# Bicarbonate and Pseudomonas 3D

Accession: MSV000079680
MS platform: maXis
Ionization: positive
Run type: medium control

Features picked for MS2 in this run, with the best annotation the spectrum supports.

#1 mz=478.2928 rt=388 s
strong (>30%): 337.2760
medium (5-30%): 93.0700 [C7H9+] 95.0875 109.1020 [C8H13+] 118.0936 123.0767 131.0957 151.1451 263.2348 [C18H31O+] 371.1513
Interpretation: Lipid: LPE 18:2 (C23H44NO7P, [M+H]+).

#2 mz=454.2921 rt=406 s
strong (>30%): 313.2713 [C19H37O3+] 314.2787
medium (5-30%): 108.0581 131.0823 155.0170 187.1639 254.1337 282.2814 283.2803 338.9783
Interpretation: Lipid: LPE 16:0 (C21H44NO7P, [M+H]+).

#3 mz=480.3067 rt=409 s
strong (>30%): 339.2918
medium (5-30%): 83.0880 101.0928 111.0855 151.0354 251.1259 [C14H19O4+] 265.2548 281.1519 [C12H26O5P+] 340.2946 409.2474 [C23H38O4P+ (loss of H9NO3)]
Interpretation: lysophosphatidylethanolamine; LPE 18:1; C23H46NO7P; [M+H]+. Double-bond position and branching are not determined.

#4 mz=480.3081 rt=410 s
strong (>30%): 339.2893 [C21H39O3+]
medium (5-30%): 97.0652 [C6H9O+] 109.1006 [C8H13+] 111.0792 [C7H11O+] 121.1011 [C9H13+] 135.1148 247.2392 308.2919 [C20H38NO+] 323.2276 340.2934
Interpretation: [M+H]+ of LPE 18:1, C23H46NO7P (rule-based lipid annotation). Double-bond position and branching are not determined.

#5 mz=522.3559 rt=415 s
strong (>30%): 184.0724 [C5H15NO4P+] 339.2892 [C21H39O3+]
medium (5-30%): 97.1031 125.0001 [C2H6O4P+] 155.0120 173.0218 185.0757 340.2939 463.2383
weak (<5%): 98.9822
Interpretation: Ion formula C26H53NO7P+; adduct and structure open. Likely class: Glycerophospholipids. (p = 0.99)

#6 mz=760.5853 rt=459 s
strong (>30%): 184.0749 [C12H10NO+]
medium (5-30%): 80.9460 195.0836 227.1961 328.0740 353.2114 [C23H29O3+] 457.1935 478.2438 522.0110 553.7244
Interpretation: Fragments are those of a phosphatidylcholine. Mass fits PC 34:1, C42H82NO8P, as [M+H]+.

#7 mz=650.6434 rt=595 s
strong (>30%): 264.2674 [C18H34N+]
medium (5-30%): 252.2692 [C17H34N+] 265.2727 282.2803 [C18H36NO+] 283.2807 410.2657 630.6144 633.5715 633.6329 648.4731
Interpretation: Head-group and chain ions give ceramide: Cer 18:1;O2/24:0, C42H83NO3, [M+H]+. Double-bond positions are not determined.

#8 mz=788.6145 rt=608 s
strong (>30%): 184.0727 [C5H15NO4P+]
medium (5-30%): 185.0751 282.8309 788.6150 [precursor]
weak (<5%): 125.1630 271.1338 [C17H19O3+] 355.2350 393.2931 601.5008 786.3849
Interpretation: Fragments are those of a phosphatidylcholine. Mass fits PC 36:1, C44H86NO8P, as [M+H]+. Sum composition; the individual chains are not resolved.

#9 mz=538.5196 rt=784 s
strong (>30%): 264.2683 [C18H34N+]
medium (5-30%): 252.2695 [C17H34N+] 264.2352 265.2720 282.2803 [C18H36NO+] 283.2850 536.5837 536.6083
weak (<5%): 241.2492 256.2643
Interpretation: Lipid: Cer 18:1;O2/16:0 (C34H67NO3, [M+H]+).

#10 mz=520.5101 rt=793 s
strong (>30%): 260.8964 264.2665 [C18H34N+] 268.0619 270.0628 282.2855 309.0870
medium (5-30%): 182.1940 251.0382 270.3148 [C18H40N+] 289.1342
Interpretation: ceramide; Cer 18:1;O2/16:0; C34H67NO3; [M+H-H2O]+. Double-bond positions are not determined.
